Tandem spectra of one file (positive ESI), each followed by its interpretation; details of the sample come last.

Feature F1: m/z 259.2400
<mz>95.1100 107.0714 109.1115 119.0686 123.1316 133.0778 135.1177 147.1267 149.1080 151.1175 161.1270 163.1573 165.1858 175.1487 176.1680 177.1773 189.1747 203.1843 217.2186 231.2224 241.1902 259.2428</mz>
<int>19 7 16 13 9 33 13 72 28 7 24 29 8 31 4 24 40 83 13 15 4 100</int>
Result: No confident match or formula. RT = 29.4 min

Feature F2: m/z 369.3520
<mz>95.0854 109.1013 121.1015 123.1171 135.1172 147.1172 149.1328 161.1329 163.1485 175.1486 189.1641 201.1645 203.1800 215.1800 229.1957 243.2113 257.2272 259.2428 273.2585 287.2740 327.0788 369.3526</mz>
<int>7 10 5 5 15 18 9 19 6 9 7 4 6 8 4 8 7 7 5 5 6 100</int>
<ion>"C7H11+" "C8H13+" "C9H13+" "C9H15+" "C10H15+" "C11H15+" "C11H17+" "C12H17+" "C12H19+" "C13H19+" "C14H21+" "C15H21+" "C15H23+" "C16H23+" "C17H25+" "C18H27+" "C19H29+" "C19H31+" "C20H33+" "C21H35+" "" "precursor"</ion>
Result: Composition C27H45+; not identified further. Likely class: Steroids and steroid derivatives. RT = 29.6 min

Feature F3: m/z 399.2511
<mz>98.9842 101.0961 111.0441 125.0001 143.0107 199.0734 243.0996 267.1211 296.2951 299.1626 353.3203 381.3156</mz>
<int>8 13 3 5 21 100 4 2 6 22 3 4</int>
<ion>"H4O4P+" "C6H13O+" "" "C2H6O4P+" "C2H8O5P+" "C6H16O5P+" "C8H20O6P+" "" "" "C12H28O6P+" "" ""</ion>
Result: Level 3: C18H39O7P | [M+H]+ | Tri(butoxyethyl)phosphate or isomer | CCCCOCCOP(=O)(OCCOCCCC)OCCOCCCC. Class: Organic acids and derivatives > Organic phosphoric acids and derivatives. RT = 30.8 min

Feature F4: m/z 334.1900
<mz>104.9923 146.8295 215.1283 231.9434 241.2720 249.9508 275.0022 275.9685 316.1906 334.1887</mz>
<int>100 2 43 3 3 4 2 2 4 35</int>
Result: No annotation. RT = 30.0 min

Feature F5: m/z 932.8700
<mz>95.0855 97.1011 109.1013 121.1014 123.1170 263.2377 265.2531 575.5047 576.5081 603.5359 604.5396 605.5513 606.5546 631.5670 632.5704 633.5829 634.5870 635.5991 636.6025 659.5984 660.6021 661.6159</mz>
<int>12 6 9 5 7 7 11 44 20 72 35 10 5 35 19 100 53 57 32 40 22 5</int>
<ion>"C7H11+" "C7H13+" "C8H13+" "C9H13+" "C9H15+" "C18H31O+" "C18H33O+" "C37H67O4+" "" "C39H71O4+" "" "C39H73O4+" "" "C41H75O4+" "" "C41H77O4+" "" "C41H79O4+" "" "C43H79O4+" "" "C43H81O4+"</ion>
Result: Tentative composition C59H114NO6+. RT = 29.6 min

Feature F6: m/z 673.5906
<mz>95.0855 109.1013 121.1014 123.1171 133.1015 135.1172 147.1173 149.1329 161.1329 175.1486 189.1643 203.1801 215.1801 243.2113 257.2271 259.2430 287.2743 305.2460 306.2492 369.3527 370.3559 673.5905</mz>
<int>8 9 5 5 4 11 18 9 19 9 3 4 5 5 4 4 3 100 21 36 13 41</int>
<ion>"C7H11+" "C8H13+" "C9H13+" "C9H15+" "" "C10H15+" "C11H15+" "C11H17+" "C12H17+" "C13H19+" "" "" "C16H23+" "C18H27+" "" "" "" "C18H34NaO2+" "" "C27H45+" "" "precursor"</ion>
Result: Ion C45H78NaO2+, likely [M+Na]+ of C45H78O2; structure open. Likely class: Steroids and steroid derivatives. RT = 29.2 min

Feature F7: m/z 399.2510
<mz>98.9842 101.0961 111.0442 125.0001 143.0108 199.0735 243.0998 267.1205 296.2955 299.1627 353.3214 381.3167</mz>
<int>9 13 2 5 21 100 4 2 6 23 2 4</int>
<ion>"H4O4P+" "C6H13O+" "" "C2H6O4P+" "C2H8O5P+" "C6H16O5P+" "C8H20O6P+" "" "" "C12H28O6P+" "" ""</ion>
Result: Formula C18H39O7P, ion [M+H]+. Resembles Tri(butoxyethyl)phosphate (CCCCOCCOP(=O)(OCCOCCCC)OCCOCCCC) but not peak for peak; possibly an isomer. (Organic acids and derivatives > Organic phosphoric acids and derivatives). RT = 30.7 min

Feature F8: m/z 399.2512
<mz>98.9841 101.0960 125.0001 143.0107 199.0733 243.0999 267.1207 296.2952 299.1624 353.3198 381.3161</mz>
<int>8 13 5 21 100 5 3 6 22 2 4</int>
<ion>"H4O4P+" "C6H13O+" "C2H6O4P+" "C2H8O5P+" "C6H16O5P+" "C8H20O6P+" "" "" "C12H28O6P+" "" ""</ion>
Result: [M+H]+ of C18H39O7P. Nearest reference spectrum Tri(butoxyethyl)phosphate, CCCCOCCOP(=O)(OCCOCCCC)OCCOCCCC; the fit is partial, so an isomer is as likely. (Organic acids and derivatives > Organic phosphoric acids and derivatives). RT = 29.9 min

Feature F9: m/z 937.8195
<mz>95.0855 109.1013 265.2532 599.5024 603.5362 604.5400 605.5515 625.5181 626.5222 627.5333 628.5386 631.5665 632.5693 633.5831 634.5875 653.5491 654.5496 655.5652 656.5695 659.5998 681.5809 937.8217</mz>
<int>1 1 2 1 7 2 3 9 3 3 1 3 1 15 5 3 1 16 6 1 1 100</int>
<ion>"C7H11+" "C8H13+" "C18H33O+" "" "C39H71O4+" "" "C39H73O4+" "C39H70NaO4+" "" "" "" "" "" "C41H77O4+" "" "C41H74NaO4+" "" "" "" "C43H79O4+" "C43H78NaO4+" "precursor"</ion>
Result: Ion C59H110NaO6+, likely [M+Na]+ of C59H110O6; structure open. Likely class: Glycerolipids. RT = 29.5 min

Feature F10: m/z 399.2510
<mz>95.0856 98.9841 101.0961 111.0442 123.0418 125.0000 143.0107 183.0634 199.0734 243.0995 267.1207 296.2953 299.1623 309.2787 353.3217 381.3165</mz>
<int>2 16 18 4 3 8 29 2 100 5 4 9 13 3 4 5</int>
<ion>"" "" "" "" "" "C2H6O4P+" "C2H8O5P+" "" "C6H16O5P+" "C8H20O6P+" "" "" "C12H28O6P+" "" "" ""</ion>
Result: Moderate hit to Tri(butoxyethyl)phosphate, CCCCOCCOP(=O)(OCCOCCCC)OCCOCCCC; C18H39O7P as [M+H]+. The formula is firmer than the structure. Compound class: Organic phosphoric acids and derivatives. RT = 30.4 min

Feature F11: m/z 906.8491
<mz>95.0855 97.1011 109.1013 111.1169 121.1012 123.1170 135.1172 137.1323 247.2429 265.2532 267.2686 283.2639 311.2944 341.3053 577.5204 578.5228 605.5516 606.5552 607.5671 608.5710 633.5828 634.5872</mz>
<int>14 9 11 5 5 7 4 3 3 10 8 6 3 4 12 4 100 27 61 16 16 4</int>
<ion>"C7H11+" "C7H13+" "C8H13+" "C8H15+" "C9H13+" "C9H15+" "C10H15+" "" "" "C18H33O+" "C18H35O+" "C18H35O2+" "" "" "C37H69O4+" "" "C39H73O4+" "" "C39H75O4+" "" "C41H77O4+" ""</ion>
Result: Lipid: TG 54:1 (C57H108O6, [M+NH4]+). RT = 29.6 min

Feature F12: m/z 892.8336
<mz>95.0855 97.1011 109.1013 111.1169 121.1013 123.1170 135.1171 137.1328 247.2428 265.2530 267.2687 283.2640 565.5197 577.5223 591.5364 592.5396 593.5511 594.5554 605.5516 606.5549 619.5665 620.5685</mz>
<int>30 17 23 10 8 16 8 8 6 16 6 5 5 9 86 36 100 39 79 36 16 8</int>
<ion>"C7H11+" "C7H13+" "C8H13+" "C8H15+" "C9H13+" "C9H15+" "C10H15+" "C10H17+" "C18H31+" "C18H33O+" "C18H35O+" "C18H35O2+" "C36H69O4+" "C37H69O4+" "C38H71O4+" "" "C38H73O4+" "" "C39H73O4+" "" "C40H75O4+" ""</ion>
Result: [M+NH4]+ of TG 53:1, C56H106O6 (rule-based lipid annotation). Sum composition; the individual chains are not resolved. RT = 29.0 min

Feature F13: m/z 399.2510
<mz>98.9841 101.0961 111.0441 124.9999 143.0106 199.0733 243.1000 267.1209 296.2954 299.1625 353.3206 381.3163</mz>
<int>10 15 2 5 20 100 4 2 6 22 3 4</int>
<ion>"H4O4P+" "C6H13O+" "" "C2H6O4P+" "C2H8O5P+" "C6H16O5P+" "C8H20O6P+" "" "" "C12H28O6P+" "" ""</ion>
Result: Tentative: Tri(butoxyethyl)phosphate (C18H39O7P, [M+H]+), CCCCOCCOP(=O)(OCCOCCCC)OCCOCCCC, or a close isomer. Belongs to Organic acids and derivatives > Organic phosphoric acids and derivatives. RT = 30.1 min

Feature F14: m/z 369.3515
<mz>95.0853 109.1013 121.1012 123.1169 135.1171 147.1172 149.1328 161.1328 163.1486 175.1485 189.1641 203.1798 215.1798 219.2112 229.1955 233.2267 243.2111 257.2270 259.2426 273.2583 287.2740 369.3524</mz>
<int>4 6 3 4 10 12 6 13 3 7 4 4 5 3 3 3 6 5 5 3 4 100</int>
<ion>"C7H11+" "C8H13+" "C9H13+" "C9H15+" "C10H15+" "C11H15+" "C11H17+" "C12H17+" "C12H19+" "C13H19+" "C14H21+" "C15H23+" "C16H23+" "C16H27+" "C17H25+" "C17H29+" "C18H27+" "C19H29+" "C19H31+" "C20H33+" "C21H35+" "precursor"</ion>
Result: Composition C27H45+; not identified further. Likely class: Steroids and steroid derivatives. RT = 29.4 min

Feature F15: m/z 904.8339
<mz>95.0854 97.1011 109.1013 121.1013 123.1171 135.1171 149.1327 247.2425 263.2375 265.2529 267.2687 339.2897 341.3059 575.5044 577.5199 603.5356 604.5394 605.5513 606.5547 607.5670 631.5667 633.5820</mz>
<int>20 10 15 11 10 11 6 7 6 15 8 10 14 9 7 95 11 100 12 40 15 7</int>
<ion>"C7H11+" "C7H13+" "C8H13+" "C9H13+" "C9H15+" "C10H15+" "C11H17+" "C18H31+" "C18H31O+" "C18H33O+" "C18H35O+" "C21H39O3+" "C21H41O3+" "C37H67O4+" "C37H69O4+" "C39H71O4+" "" "C39H73O4+" "" "C39H75O4+" "C41H75O4+" "C41H77O4+"</ion>
Result: Level 3: TG 54:2 | C57H106O6 | [M+NH4]+. Sum composition; the individual chains are not resolved. RT = 29.0 min

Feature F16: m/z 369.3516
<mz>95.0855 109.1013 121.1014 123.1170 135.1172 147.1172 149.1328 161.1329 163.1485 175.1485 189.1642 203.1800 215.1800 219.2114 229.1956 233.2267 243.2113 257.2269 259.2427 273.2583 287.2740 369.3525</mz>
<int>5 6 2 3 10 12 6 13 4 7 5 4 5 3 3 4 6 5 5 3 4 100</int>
<ion>"C7H11+" "C8H13+" "C9H13+" "C9H15+" "C10H15+" "C11H15+" "C11H17+" "C12H17+" "C12H19+" "C13H19+" "C14H21+" "C15H23+" "C16H23+" "C16H27+" "C17H25+" "C17H29+" "C18H27+" "C19H29+" "C19H31+" "C20H33+" "C21H35+" "precursor"</ion>
Result: Composition C27H45+; not identified further. Likely class: Steroids and steroid derivatives. RT = 29.3 min

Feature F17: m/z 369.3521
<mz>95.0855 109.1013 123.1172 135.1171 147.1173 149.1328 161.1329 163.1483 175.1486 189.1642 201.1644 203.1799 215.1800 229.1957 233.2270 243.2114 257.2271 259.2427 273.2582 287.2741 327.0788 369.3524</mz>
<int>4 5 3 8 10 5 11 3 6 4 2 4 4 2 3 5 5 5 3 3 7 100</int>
<ion>"C7H11+" "C8H13+" "C9H15+" "C10H15+" "C11H15+" "C11H17+" "C12H17+" "C12H19+" "C13H19+" "C14H21+" "C15H21+" "C15H23+" "C16H23+" "C17H25+" "C17H29+" "C18H27+" "C19H29+" "C19H31+" "C20H33+" "C21H35+" "" "precursor"</ion>
Result: Composition C27H45+; not identified further. Likely class: Steroids and steroid derivatives. RT = 29.8 min

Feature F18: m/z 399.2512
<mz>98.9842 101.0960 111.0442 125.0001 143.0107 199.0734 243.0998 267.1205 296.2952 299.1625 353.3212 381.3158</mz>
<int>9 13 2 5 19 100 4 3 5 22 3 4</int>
<ion>"H4O4P+" "C6H13O+" "" "C2H6O4P+" "C2H8O5P+" "C6H16O5P+" "C8H20O6P+" "" "" "C12H28O6P+" "" ""</ion>
Result: Formula C18H39O7P, ion [M+H]+. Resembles Tri(butoxyethyl)phosphate (CCCCOCCOP(=O)(OCCOCCCC)OCCOCCCC) but not peak for peak; possibly an isomer. Belongs to Organic acids and derivatives / Organic phosphoric acids and derivatives. RT = 30.6 min

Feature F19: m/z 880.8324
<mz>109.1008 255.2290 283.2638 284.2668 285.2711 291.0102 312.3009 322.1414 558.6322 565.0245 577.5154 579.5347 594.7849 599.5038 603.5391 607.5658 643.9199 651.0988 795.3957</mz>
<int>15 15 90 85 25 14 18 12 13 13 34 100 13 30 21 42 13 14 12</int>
<ion>"C8H13+" "" "C18H35O2+" "" "" "" "" "" "" "" "" "C37H71O4+" "" "" "" "C39H75O4+" "" "" ""</ion>
Result: [M+NH4]+ of TG 52:0, C55H106O6 (rule-based lipid annotation). Sum composition; the individual chains are not resolved. RT = 29.5 min

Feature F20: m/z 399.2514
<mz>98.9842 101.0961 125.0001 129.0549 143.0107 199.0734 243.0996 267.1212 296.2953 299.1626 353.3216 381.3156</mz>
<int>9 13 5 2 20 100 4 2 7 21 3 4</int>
<ion>"H4O4P+" "C6H13O+" "C2H6O4P+" "" "C2H8O5P+" "C6H16O5P+" "C8H20O6P+" "" "" "C12H28O6P+" "" ""</ion>
Result: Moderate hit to Tri(butoxyethyl)phosphate, CCCCOCCOP(=O)(OCCOCCCC)OCCOCCCC; C18H39O7P as [M+H]+. The formula is firmer than the structure. Belongs to Organic phosphoric acids and derivatives. RT = 31.0 min

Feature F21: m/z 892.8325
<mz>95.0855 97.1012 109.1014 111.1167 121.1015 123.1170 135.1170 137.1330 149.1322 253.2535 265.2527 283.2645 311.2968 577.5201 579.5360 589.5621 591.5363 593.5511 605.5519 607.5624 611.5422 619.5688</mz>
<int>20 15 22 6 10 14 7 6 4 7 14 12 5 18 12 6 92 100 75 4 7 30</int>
<ion>"C7H11+" "C7H13+" "C8H13+" "C8H15+" "C9H13+" "C9H15+" "C10H15+" "C10H17+" "" "C17H33O+" "C18H33O+" "C18H35O2+" "" "C37H69O4+" "C37H71O4+" "" "C38H71O4+" "C38H73O4+" "C39H73O4+" "" "" "C40H75O4+"</ion>
Result: Lipid: TG 53:1 (C56H106O6, [M+NH4]+). Only the total of carbons and double bonds is known. RT = 29.1 min

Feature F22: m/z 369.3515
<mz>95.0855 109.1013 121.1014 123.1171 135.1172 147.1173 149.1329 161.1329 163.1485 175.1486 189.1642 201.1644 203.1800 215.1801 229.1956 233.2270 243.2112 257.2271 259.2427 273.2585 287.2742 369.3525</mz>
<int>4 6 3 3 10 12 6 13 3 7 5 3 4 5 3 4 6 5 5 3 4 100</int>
<ion>"C7H11+" "C8H13+" "C9H13+" "C9H15+" "C10H15+" "C11H15+" "C11H17+" "C12H17+" "C12H19+" "C13H19+" "C14H21+" "C15H21+" "C15H23+" "C16H23+" "C17H25+" "C17H29+" "C18H27+" "C19H29+" "C19H31+" "C20H33+" "C21H35+" "precursor"</ion>
Result: Composition C27H45+; not identified further. Likely class: Steroids and steroid derivatives. RT = 29.2 min

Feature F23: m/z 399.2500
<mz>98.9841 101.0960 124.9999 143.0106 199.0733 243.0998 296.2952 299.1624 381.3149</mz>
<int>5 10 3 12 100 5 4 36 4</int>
<ion>"H4O4P+" "C6H13O+ from *CCOCCCC" "C2H6O4P+" "C2H8O5P+" "C6H16O5P+" "C8H20O6P+" "" "C12H28O6P+ from *OP(=O)(OCCOCCCC)OCCOCCCC" ""</ion>
Result: Level 2: Tri(butoxyethyl)phosphate | C18H39O7P | [M+H]+ | CCCCOCCOP(=O)(OCCOCCCC)OCCOCCCC. Compound class: Organic acids and derivatives / Organic phosphoric acids and derivatives. RT = 29.1 min

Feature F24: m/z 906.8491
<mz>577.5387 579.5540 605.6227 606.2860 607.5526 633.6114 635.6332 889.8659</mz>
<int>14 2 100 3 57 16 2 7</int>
<ion>"" "" "C41H81O2+" "" "" "" "" ""</ion>
Result: Composition C57H112NO6+; not identified further. Likely class: Glycerolipids. RT = 29.6 min

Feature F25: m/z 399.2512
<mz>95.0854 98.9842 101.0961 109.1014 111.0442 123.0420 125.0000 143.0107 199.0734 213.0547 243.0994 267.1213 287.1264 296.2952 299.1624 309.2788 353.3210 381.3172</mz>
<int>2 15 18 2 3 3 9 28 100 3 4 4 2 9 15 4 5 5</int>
<ion>"" "" "" "" "" "" "C2H6O4P+" "C2H8O5P+" "C6H16O5P+" "" "C8H20O6P+" "" "" "" "C12H28O6P+" "" "" ""</ion>
Result: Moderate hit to Tri(butoxyethyl)phosphate, CCCCOCCOP(=O)(OCCOCCCC)OCCOCCCC; C18H39O7P as [M+H]+. The formula is firmer than the structure. Compound class: Organic acids and derivatives > Organic phosphoric acids and derivatives. RT = 29.7 min

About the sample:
Mass spectrometer: LTQ Velos ETD
Method: LC-MS/MS lipidomics positive mode
Run type: pooled QC
Study: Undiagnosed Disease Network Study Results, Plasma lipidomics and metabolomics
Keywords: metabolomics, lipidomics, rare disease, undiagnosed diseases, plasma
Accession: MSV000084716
